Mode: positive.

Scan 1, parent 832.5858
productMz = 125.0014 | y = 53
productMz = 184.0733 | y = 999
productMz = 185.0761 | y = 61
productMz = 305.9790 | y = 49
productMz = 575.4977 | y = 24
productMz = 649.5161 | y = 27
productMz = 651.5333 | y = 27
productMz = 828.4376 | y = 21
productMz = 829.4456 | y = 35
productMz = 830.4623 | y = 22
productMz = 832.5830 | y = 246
Level 3: PC 40:7 | C48H82NO8P | [M+H]+. Observed at 11.4 min.
Peak formulas, by exact mass: 832.5830 = C48H83NO8P+ precursor | 184.0733 = C5H15NO4P+

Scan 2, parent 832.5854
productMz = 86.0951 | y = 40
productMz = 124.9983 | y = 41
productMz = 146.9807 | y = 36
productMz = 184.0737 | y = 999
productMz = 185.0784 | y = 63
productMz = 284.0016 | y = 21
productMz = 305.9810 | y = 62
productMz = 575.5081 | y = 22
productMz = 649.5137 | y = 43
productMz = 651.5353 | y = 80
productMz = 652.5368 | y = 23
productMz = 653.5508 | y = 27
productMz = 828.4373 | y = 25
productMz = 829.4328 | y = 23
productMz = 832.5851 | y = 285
Likely formula C48H82NO8P ([M+H]+, ion C48H83NO8P+). Likely class: Glycerophospholipids. Estimated probability 0.95. Observed at 11.4 min.
Peak formulas, by exact mass: 832.5851 = C48H83NO8P+ precursor | 184.0737 = C5H15NO4P+

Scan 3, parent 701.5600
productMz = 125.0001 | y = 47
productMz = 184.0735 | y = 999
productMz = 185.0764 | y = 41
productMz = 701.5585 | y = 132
Likely formula C39H77N2O6P ([M+H]+, ion C39H78N2O6P+). Likely class: Sphingolipids. Estimated probability 1.00. Observed at 11.5 min.
Peak formulas, by exact mass: 701.5585 = C39H78N2O6P+ precursor | 184.0735 = C5H15NO4P+ | 125.0001 = C2H6O4P+

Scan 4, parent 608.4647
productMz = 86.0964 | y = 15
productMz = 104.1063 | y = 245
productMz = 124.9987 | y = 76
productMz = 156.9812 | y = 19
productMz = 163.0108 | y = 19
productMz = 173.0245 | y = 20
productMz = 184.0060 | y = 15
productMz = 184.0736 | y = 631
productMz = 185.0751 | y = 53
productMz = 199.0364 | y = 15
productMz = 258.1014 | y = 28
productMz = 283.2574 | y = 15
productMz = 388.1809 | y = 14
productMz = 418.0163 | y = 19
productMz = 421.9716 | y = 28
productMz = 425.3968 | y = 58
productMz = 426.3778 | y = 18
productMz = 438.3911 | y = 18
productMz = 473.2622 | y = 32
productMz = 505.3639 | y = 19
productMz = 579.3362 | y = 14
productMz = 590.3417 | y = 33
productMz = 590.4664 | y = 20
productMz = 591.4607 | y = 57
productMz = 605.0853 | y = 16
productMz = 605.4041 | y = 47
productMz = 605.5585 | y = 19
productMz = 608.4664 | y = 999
Lipid: LPC 24:0 (C32H66NO7P, [M+H]+). Observed at 11.6 min.
Peak formulas, by exact mass: 608.4664 = C32H67NO7P+ precursor | 425.3968 = C27H53O3+ | 184.0736 = C5H15NO4P+ | 104.1063 = C5H14NO+

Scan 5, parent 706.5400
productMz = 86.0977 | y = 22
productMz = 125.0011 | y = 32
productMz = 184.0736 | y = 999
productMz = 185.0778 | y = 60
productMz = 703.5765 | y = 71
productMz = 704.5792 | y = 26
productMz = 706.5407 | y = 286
PC 30:0, C38H76NO8P, [M+H]+; phosphatidylcholine by its class-specific fragments. Only the total of carbons and double bonds is known. Observed at 11.8 min.
Peak formulas, by exact mass: 706.5407 = C38H77NO8P+ precursor | 184.0736 = C5H15NO4P+

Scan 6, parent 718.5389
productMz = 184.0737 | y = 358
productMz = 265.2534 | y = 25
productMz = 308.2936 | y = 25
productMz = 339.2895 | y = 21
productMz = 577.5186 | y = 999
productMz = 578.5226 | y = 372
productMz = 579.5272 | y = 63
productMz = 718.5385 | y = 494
The ion is C39H77NO8P+. Likely class: Glycerophospholipids. Estimated probability 1.00. Observed at 12.0 min.
Peak formulas, by exact mass: 718.5385 = C39H77NO8P+ precursor | 577.5186 = C37H69O4+ | 184.0737 = C5H15NO4P+

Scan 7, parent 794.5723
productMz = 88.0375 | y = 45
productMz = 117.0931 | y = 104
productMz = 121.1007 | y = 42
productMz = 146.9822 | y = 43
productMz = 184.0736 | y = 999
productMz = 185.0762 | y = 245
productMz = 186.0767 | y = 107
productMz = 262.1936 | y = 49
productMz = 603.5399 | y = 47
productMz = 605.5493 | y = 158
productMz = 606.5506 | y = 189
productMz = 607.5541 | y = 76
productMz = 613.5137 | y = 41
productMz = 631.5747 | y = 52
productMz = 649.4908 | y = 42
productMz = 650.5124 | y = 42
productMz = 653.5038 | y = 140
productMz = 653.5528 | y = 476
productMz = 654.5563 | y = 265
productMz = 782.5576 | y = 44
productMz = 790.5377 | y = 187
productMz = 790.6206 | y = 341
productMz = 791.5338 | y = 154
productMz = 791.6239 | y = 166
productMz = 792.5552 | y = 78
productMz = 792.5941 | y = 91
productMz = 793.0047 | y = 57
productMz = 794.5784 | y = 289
The ion is C45H81NO8P+. Likely class: Glycerophospholipids. Estimated probability 0.95. Observed at 12.0 min.
Peak formulas, by exact mass: 794.5784 = C45H81NO8P+ precursor | 654.5563 = C39H77NO4P+ | 653.5528 = C43H73O4+ | 653.5038 = C42H70O3P+ | 605.5493 = C39H73O4+ | 184.0736 = C5H15NO4P+ | 121.1007 = C9H13+

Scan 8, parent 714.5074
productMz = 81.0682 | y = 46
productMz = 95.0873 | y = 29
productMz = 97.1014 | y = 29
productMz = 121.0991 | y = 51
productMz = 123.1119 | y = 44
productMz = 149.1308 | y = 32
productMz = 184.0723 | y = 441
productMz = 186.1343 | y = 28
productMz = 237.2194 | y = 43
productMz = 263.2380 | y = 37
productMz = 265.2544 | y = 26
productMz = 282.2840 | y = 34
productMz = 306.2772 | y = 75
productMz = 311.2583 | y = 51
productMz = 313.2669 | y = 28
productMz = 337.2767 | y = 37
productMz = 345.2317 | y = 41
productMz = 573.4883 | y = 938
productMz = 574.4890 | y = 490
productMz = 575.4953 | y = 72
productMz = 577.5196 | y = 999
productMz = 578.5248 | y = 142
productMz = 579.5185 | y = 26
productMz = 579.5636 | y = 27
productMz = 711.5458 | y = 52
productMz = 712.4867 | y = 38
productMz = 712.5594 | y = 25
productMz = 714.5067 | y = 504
The ion is C39H73NO8P+. Likely class: Glycerophospholipids. Estimated probability 1.00. Observed at 12.3 min.
Peak formulas, by exact mass: 714.5067 = C39H73NO8P+ precursor | 577.5196 = C37H69O4+ | 573.4883 = C37H65O4+ | 311.2583 = C19H35O3+ | 184.0723 = C5H15NO4P+

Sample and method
Source: Mus musculus
Mass spectrometer: maXis
Material: fetal intestine
Treatment: poly I:C, Streptococcus
Study: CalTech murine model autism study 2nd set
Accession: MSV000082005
